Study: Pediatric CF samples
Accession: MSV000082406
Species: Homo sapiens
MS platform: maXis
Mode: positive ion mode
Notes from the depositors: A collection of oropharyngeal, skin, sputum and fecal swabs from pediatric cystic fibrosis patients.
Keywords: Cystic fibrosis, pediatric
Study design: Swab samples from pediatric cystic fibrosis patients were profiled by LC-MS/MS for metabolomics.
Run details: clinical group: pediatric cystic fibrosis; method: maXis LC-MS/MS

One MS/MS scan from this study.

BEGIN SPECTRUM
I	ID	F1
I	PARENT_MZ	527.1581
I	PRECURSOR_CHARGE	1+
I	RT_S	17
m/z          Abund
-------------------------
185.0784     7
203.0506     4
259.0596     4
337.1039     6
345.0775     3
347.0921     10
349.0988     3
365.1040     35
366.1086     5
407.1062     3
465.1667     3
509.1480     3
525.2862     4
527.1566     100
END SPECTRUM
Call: Ion formula C18H32NaO16+; adduct and structure open. Likely class: Organooxygen compounds. Estimated probability 0.99.
Peaks: 185.0784 = C7H14NaO4+; 259.0596 = C14H11O5+; 345.0775 = C12H18NaO10+ loss of C6H14O6; 347.0921 = C12H20NaO10+ loss of C6H12O6; 365.1040 = C12H22NaO11+ loss of C6H10O5; 509.1480 = C18H30NaO15+ loss of H2O; 527.1566 = C18H32NaO16+ (precursor)
